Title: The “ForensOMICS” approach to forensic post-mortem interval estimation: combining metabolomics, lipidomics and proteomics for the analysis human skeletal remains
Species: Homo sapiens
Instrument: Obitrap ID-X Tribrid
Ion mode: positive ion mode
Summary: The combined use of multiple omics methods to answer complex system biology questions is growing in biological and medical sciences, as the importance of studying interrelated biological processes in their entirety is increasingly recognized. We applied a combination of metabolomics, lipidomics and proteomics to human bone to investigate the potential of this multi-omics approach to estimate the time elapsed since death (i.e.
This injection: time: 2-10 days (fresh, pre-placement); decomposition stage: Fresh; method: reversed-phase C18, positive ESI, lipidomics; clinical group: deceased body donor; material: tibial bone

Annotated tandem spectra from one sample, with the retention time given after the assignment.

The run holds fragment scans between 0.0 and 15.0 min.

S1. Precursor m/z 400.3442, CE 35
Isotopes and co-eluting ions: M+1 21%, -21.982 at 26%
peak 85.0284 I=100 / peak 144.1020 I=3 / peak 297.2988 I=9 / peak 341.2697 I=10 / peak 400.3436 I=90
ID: Lipid: CAR 16:0 (C23H45NO4, [M+H]+). Branching and the place of the chain on the backbone are not determined. Elutes at 2.4 min.
Fragment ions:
m/z 400.3436 precursor
m/z 341.2697 C20H37O4+ loss of C3H9N
m/z 85.0284 C4H5O2+

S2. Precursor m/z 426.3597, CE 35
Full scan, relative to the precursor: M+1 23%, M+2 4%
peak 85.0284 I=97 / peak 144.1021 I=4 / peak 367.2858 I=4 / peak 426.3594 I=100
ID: The ion is C25H48NO4+. Likely class: Fatty Acyls. (p = 1.00). Elutes at 2.4 min.
Fragment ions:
m/z 426.3594 precursor
m/z 367.2858 C22H39O4+ loss of C3H9N
m/z 85.0284 C4H5O2+

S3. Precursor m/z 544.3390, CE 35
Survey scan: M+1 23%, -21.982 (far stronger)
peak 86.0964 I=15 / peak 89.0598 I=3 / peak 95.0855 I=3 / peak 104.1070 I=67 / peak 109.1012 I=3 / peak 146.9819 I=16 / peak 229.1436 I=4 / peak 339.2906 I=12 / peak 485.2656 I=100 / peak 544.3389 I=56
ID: C26H52NNaO7P+; most likely C26H52NO7P as [M+Na]+. No structure assigned. Likely class: Glycerophospholipids. (p = 0.97). Elutes at 2.4 min.
Fragment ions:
m/z 544.3389 precursor
m/z 485.2656 C23H43NaO7P+ loss of C3H9N
m/z 339.2906 C21H39O3+
m/z 229.1436 C12H21O4+
m/z 146.9819 C2H5NaO4P+
m/z 104.1070 C5H14NO+
m/z 86.0964 C5H12N+

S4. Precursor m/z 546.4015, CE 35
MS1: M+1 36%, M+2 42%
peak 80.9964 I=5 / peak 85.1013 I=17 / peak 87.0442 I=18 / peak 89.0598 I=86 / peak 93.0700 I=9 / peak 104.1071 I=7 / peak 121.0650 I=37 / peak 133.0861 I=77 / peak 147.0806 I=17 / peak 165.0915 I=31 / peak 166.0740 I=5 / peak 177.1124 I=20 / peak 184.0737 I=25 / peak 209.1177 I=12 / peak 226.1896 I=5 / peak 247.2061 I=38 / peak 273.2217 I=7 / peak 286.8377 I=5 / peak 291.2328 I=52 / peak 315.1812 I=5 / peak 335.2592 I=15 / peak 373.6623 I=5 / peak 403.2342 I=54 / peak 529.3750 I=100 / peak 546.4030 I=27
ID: The ion is C29H56NO8+. Likely class: Benzene and substituted derivatives. (p = 1.00). Elutes at 2.2 min.
Fragment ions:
m/z 546.4030 precursor
m/z 529.3750 C29H53O8+ loss of NH3
m/z 403.2342 C20H35O8+ loss of C9H21N
m/z 315.1812 C16H27O6+
m/z 291.2328 C19H31O2+
m/z 273.2217 C19H29O+
m/z 247.2061 C17H27O+
m/z 209.1177 C12H17O3+
m/z 184.0737 C9H12O4+•
m/z 165.0915 C10H13O2+
m/z 147.0806 C10H11O+
m/z 121.0650 C8H9O+
m/z 93.0700 C7H9+
m/z 87.0442 C4H7O2+
m/z 85.1013 C6H13+
m/z 80.9964 C4HO2+

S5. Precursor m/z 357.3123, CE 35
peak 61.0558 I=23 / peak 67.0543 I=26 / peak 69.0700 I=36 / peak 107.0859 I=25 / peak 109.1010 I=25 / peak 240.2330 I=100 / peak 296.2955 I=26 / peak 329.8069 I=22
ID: C20H41N2O3+; most likely C20H40N2O3 as [M+H]+. No structure assigned. (p = 1.00). Elutes at 2.0 min.
Fragment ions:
m/z 296.2955 C19H38NO+ loss of CH3NO2
m/z 240.2330 C15H30NO+ loss of C5H11NO2
m/z 109.1010 C8H13+
m/z 107.0859 C8H11+
m/z 69.0700 C5H9+
m/z 67.0543 C5H7+

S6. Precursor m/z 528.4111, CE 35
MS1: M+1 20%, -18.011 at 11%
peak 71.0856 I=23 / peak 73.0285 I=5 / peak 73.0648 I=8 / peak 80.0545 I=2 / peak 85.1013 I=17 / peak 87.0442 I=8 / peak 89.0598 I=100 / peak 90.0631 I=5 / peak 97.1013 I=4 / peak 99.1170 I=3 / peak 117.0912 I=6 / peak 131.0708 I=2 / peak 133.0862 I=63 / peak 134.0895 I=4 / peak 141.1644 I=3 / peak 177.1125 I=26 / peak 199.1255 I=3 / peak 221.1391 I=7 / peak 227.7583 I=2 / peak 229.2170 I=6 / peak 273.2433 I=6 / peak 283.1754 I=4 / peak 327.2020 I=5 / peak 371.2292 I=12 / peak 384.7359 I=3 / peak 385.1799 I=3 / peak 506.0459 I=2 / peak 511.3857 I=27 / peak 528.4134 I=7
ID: C26H58NO9+; most likely C26H54O9 as [M+NH4]+. No structure assigned. Likely class: Organooxygen compounds. (p = 0.91). Elutes at 2.1 min.
Possible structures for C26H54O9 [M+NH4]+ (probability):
CCCCCCCCCCOCCOCCOCCOCCOCCOCCOCCOCCO 47%
CC(C)CCCCCCCOCCOCCOCCOCCOCCOCCOCCOCCO 8%
CCCCCC(CCC)COCCOCCOCCOCCOCCOCCOCCOCCO 4%
not listed 41%
Fragment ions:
m/z 528.4134 precursor
m/z 511.3857 C26H55O9+ loss of NH3
m/z 371.2292 C16H35O9+ loss of C10H23N
m/z 327.2020 C14H31O8+
m/z 283.1754 C12H27O7+
m/z 273.2433 C16H33O3+
m/z 229.2170 C14H29O2+
m/z 221.1391 C10H21O5+
m/z 177.1125 C8H17O4+
m/z 117.0912 C6H13O2+
m/z 97.1013 C7H13+
m/z 89.0598 C4H9O2+
m/z 87.0442 C4H7O2+
m/z 85.1013 C6H13+
m/z 73.0648 C4H9O+
m/z 73.0285 C3H5O2+
m/z 71.0856 C5H11+

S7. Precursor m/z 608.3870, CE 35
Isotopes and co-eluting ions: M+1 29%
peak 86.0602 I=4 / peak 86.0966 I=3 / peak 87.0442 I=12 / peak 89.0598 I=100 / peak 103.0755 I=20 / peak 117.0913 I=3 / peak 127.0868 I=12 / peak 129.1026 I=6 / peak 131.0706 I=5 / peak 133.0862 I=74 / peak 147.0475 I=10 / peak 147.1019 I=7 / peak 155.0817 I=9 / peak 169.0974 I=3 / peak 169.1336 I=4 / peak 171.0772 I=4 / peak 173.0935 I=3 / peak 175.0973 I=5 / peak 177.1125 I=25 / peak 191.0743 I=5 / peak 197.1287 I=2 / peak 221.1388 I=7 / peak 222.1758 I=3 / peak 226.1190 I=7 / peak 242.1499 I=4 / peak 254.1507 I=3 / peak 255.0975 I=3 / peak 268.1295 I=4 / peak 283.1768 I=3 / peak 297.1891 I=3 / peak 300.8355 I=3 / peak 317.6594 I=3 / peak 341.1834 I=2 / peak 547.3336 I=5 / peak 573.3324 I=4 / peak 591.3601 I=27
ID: HO-PEG13-OH, OCCOCCOCCOCCOCCOCCOCCOCCOCCOCCOCCOCCOCCO; C26H54O14, [M+NH4]+. No standard was run. Likely class: Organooxygen compounds. (p = 0.90). Elutes at 1.6 min.
Possible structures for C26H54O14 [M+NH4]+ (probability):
HO-PEG13-OH, OCCOCCOCCOCCOCCOCCOCCOCCOCCOCCOCCOCCOCCO 90%
not listed 10%
Fragment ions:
m/z 591.3601 C26H55O14+ loss of NH3
m/z 547.3336 C24H51O13+ (*OCCOCCOCCOCCOCCOCCOCCOCCOCCOCCOCCOCCO)
m/z 221.1388 C10H21O5+ (*CCOCCOCCOCCOCCO)
m/z 177.1125 C8H17O4+ (*CCOCCOCCOCCO)
m/z 175.0973 C8H15O4+
m/z 147.1019 C7H15O3+
m/z 131.0706 C6H11O3+
m/z 103.0755 C5H11O2+
m/z 89.0598 C4H9O2+ (*CCOCCO)
m/z 87.0442 C4H7O2+

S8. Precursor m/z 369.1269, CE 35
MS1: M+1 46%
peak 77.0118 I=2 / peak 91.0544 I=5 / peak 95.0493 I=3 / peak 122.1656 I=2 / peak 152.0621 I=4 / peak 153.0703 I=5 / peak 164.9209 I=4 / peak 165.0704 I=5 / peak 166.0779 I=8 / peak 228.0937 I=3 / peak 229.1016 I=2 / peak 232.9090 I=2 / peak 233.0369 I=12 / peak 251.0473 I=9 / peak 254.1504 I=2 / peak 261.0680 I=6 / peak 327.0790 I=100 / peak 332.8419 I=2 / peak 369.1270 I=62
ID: The ion is C21H22O4P+. Likely class: Organic phosphoric acids and derivatives. (p = 1.00). Elutes at 2.3 min.
Fragment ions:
m/z 369.1270 precursor
m/z 327.0790 C18H16O4P+ loss of C3H6
m/z 261.0680 C14H14O3P+ loss of C7H8O
m/z 251.0473 C12H12O4P+ loss of C9H10
m/z 233.0369 C12H10O3P+ loss of C9H12O
m/z 165.0704 C13H9+
m/z 153.0703 C12H9+
m/z 91.0544 C7H7+

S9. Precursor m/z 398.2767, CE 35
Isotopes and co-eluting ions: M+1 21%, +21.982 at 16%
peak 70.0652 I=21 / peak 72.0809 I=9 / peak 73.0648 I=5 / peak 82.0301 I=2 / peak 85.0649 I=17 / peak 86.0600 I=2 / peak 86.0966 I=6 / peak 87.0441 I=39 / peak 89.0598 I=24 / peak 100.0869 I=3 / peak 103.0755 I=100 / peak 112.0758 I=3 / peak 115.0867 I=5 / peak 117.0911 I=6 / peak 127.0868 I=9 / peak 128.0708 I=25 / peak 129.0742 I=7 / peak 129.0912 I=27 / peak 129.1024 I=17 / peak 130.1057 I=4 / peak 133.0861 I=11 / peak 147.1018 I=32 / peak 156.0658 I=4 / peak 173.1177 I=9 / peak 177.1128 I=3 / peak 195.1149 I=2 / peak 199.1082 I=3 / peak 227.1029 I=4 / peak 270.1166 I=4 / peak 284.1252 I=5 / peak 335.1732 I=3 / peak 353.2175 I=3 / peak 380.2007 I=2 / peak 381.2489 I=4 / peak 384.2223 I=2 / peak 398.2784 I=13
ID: The ion is C18H40NO8+. Likely class: Organooxygen compounds. (p = 1.00). Elutes at 1.8 min.
Fragment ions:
m/z 398.2784 precursor
m/z 381.2489 C18H37O8+ loss of NH3
m/z 173.1177 C9H17O3+
m/z 156.0658 C7H10NO3+
m/z 147.1018 C7H15O3+
m/z 129.0912 C7H13O2+
m/z 117.0911 C6H13O2+
m/z 103.0755 C5H11O2+
m/z 89.0598 C4H9O2+
m/z 87.0441 C4H7O2+
m/z 85.0649 C5H9O+
m/z 73.0648 C4H9O+

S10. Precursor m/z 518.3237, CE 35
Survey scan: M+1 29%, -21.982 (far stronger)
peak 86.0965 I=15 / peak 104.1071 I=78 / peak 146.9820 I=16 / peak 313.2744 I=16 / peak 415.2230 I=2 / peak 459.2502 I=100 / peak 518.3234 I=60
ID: [M+Na]+ of LPC 16:0, C24H50NO7P; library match, given at the level the spectrum supports. Elutes at 2.4 min.
Fragment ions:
m/z 518.3234 precursor
m/z 459.2502 C21H41NaO7P+ loss of C3H9N
m/z 415.2230 C19H37NaO6P+ loss of C5H13NO
m/z 313.2744 C19H37O3+
m/z 146.9820 C2H5NaO4P+
m/z 104.1071 C5H14NO+
m/z 86.0965 C5H12N+

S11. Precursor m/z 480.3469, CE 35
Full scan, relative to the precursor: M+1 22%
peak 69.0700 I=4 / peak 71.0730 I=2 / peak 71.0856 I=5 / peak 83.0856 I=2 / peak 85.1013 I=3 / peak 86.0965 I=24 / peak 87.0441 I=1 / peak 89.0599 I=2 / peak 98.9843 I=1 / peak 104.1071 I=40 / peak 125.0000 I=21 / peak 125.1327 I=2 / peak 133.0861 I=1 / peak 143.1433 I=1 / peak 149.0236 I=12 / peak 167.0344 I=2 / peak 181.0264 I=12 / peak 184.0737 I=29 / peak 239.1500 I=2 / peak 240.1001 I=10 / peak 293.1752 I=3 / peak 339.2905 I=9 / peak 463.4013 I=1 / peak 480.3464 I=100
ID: C24H51NO6P+; most likely C24H50NO6P as [M+H]+. No structure assigned. Likely class: Glycerophospholipids. (p = 0.94). Elutes at 2.6 min.
Fragment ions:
m/z 480.3464 precursor
m/z 339.2905 C21H39O3+ loss of C3H12NO3P
m/z 240.1001 C8H19NO5P+
m/z 184.0737 C5H15NO4P+
m/z 181.0264 C5H10O5P+
m/z 149.0236 C8H5O3+
m/z 125.1327 C9H17+
m/z 125.0000 C2H6O4P+
m/z 104.1071 C5H14NO+
m/z 86.0965 C5H12N+
m/z 85.1013 C6H13+
m/z 83.0856 C6H11+
m/z 71.0856 C5H11+
m/z 69.0700 C5H9+

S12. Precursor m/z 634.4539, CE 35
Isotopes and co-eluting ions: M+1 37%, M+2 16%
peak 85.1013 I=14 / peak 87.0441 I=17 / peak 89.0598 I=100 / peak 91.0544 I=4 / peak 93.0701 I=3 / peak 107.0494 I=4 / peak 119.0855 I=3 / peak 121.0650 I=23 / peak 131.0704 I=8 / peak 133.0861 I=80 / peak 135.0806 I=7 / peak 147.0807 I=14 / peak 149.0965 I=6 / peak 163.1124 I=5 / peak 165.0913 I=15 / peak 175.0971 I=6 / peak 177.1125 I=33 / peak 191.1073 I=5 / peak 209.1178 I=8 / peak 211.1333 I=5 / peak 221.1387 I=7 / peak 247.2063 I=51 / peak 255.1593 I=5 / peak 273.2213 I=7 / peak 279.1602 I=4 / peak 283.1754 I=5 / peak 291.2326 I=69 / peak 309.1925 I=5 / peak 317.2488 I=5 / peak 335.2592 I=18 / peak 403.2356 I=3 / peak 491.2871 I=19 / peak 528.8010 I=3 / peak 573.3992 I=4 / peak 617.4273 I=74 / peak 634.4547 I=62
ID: Level 2: Nonoxynol-9 | C33H60O10 | [M+NH4]+ | CCCCCCCCCc1ccc(OCCOCCOCCOCCOCCOCCOCCOCCOCCO)cc1. Elutes at 2.2 min.
Fragment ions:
m/z 634.4547 precursor
m/z 617.4273 C33H61O10+ loss of NH3
m/z 491.2871 C24H43O10+ (*c1ccc(OCCOCCOCCOCCOCCOCCOCCOCCOCCO)cc1)
m/z 335.2592 C21H35O3+ (*CCOCCOCCOc1ccc(CCCCCCCCC)cc1)
m/z 291.2326 C19H31O2+ (*CCOCCOc1ccc(CCCCCCCCC)cc1)
m/z 273.2213 C19H29O+
m/z 247.2063 C17H27O+ (*CCOc1ccc(CCCCCCCCC)cc1)
m/z 221.1387 C10H21O5+ (*CCOCCOCCOCCOCCO)
m/z 211.1333 C12H19O3+
m/z 209.1178 C12H17O3+
m/z 191.1073 C12H15O2+
m/z 177.1125 C8H17O4+ (*CCOCCOCCOCCO)
m/z 175.0971 C8H15O4+
m/z 165.0913 C10H13O2+
m/z 163.1124 C11H15O+
m/z 149.0965 C10H13O+
m/z 147.0807 C10H11O+
m/z 135.0806 C9H11O+
m/z 131.0704 C6H11O3+
m/z 121.0650 C8H9O+
m/z 119.0855 C9H11+
m/z 93.0701 C7H9+
m/z 91.0544 C7H7+ benzyl/tropylium
m/z 89.0598 C4H9O2+ (*CCOCCO)
m/z 87.0441 C4H7O2+
m/z 85.1013 C6H13+ (*CCCCCC)

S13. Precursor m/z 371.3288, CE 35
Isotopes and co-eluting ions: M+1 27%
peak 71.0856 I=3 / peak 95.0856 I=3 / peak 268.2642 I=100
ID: The ion is C21H43N2O3+. (p = 1.00). Elutes at 2.2 min.
Fragment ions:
m/z 268.2642 C17H34NO+ loss of C4H9NO2

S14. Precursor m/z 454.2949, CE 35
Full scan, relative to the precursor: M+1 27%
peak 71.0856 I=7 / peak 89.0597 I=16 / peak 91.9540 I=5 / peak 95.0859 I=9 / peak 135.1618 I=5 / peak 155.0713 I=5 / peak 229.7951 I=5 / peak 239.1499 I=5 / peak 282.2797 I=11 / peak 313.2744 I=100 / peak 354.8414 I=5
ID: Fragments are those of a lysophosphatidylethanolamine. Mass fits LPE 16:0, C21H44NO7P, as [M+H]+. Elutes at 2.5 min.
Fragment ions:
m/z 313.2744 C19H37O3+ loss of C2H8NO4P
m/z 282.2797 C18H36NO+ loss of C3H9O6P
m/z 155.0713 C8H11O3+
m/z 95.0859 C7H11+
m/z 89.0597 C4H9O2+
m/z 71.0856 C5H11+

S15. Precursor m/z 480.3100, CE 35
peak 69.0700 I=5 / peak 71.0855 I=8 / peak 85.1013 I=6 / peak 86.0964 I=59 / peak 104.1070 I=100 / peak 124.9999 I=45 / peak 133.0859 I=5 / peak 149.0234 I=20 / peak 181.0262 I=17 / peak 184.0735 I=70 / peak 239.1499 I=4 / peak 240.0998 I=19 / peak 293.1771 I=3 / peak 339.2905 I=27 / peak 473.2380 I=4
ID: The ion is C23H47NO7P+. Likely class: Glycerophospholipids. (p = 1.00). Elutes at 2.5 min.
Fragment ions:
m/z 339.2905 C21H39O3+ loss of C2H8NO4P
m/z 240.0998 C8H19NO5P+
m/z 184.0735 C5H15NO4P+
m/z 181.0262 C5H10O5P+
m/z 149.0234 C8H5O3+
m/z 124.9999 C2H6O4P+
m/z 104.1070 C5H14NO+
m/z 86.0964 C5H12N+
m/z 85.1013 C6H13+
m/z 71.0855 C5H11+
m/z 69.0700 C5H9+

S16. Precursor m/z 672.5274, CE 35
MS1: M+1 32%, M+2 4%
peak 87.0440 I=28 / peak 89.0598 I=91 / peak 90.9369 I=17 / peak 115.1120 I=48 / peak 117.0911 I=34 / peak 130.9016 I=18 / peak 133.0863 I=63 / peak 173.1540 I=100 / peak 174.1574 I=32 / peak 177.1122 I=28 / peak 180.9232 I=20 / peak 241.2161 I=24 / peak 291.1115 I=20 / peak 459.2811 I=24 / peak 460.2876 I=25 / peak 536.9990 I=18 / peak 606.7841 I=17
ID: C34H74NO11+; most likely C34H70O11 as [M+NH4]+. No structure assigned. Likely class: Organooxygen compounds. (p = 0.93). Elutes at 2.2 min.
Possible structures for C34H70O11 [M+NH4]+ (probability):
CCCCCCCCOCCOCCOCCOCCOCCOCCOCCOCCOCCOCCOCCCCCC 14%
CCCCCCCCCCCCCCOCCOCCOCCOCCOCCOCCOCCOCCOCCOCCO 4%
not listed 82%
Fragment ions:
m/z 459.2811 C20H43O11+
m/z 241.2161 C15H29O2+
m/z 177.1122 C8H17O4+
m/z 173.1540 C10H21O2+
m/z 117.0911 C6H13O2+
m/z 115.1120 C7H15O+
m/z 89.0598 C4H9O2+
m/z 87.0440 C4H7O2+

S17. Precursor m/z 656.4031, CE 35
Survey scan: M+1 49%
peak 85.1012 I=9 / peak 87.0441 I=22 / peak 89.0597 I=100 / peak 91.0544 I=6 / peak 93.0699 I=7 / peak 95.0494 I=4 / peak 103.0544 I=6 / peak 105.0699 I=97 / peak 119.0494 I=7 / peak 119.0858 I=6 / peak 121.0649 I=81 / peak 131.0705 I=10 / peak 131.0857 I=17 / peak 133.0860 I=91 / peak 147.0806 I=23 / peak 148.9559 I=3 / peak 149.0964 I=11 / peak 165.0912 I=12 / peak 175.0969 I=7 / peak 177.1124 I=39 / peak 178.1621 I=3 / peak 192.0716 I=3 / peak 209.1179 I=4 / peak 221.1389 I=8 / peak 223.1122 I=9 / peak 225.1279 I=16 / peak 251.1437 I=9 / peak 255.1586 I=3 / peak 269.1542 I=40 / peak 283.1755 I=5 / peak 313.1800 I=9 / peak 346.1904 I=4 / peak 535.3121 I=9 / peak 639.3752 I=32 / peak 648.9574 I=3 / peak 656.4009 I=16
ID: C34H58NO11+; most likely C34H54O11 as [M+NH4]+. No structure assigned. (p = 0.97). Elutes at 1.9 min.
Possible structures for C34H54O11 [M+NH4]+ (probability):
CC(c1ccccc1)c1ccc(OCCOCCOCCOCCOCCOCCOCCOCCOCCOCCO)cc1 (in silico) 8%
CC(c1ccccc1)c1ccccc1OCCOCCOCCOCCOCCOCCOCCOCCOCCOCCO (in silico) 3%
not listed 89%
Fragment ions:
m/z 656.4009 precursor
m/z 639.3752 C34H55O11+ loss of NH3
m/z 535.3121 C26H47O11+ loss of C8H11N
m/z 313.1800 C20H25O3+
m/z 283.1755 C12H27O7+
m/z 269.1542 C18H21O2+
m/z 251.1437 C18H19O+
m/z 225.1279 C16H17O+
m/z 223.1122 C16H15O+
m/z 221.1389 C10H21O5+
m/z 177.1124 C8H17O4+
m/z 175.0969 C8H15O4+
m/z 165.0912 C10H13O2+
m/z 149.0964 C10H13O+
m/z 147.0806 C10H11O+
m/z 131.0857 C10H11+
m/z 131.0705 C6H11O3+
m/z 121.0649 C8H9O+
m/z 119.0858 C9H11+
m/z 119.0494 C8H7O+
m/z 105.0699 C8H9+
m/z 103.0544 C8H7+
m/z 95.0494 C6H7O+
m/z 93.0699 C7H9+
m/z 91.0544 C7H7+
m/z 89.0597 C4H9O2+
m/z 87.0441 C4H7O2+
m/z 85.1012 C6H13+

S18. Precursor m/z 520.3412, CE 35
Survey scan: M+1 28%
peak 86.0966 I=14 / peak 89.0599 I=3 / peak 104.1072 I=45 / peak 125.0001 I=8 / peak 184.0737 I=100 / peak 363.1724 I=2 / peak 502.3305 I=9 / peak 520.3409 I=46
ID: Level 3: LPC 18:2 | C26H50NO7P | [M+H]+. Elutes at 2.2 min.
Fragment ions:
m/z 520.3409 precursor
m/z 502.3305 C26H49NO6P+ loss of H2O
m/z 184.0737 C5H15NO4P+
m/z 125.0001 C2H6O4P+
m/z 104.1072 C5H14NO+
m/z 86.0966 C5H12N+
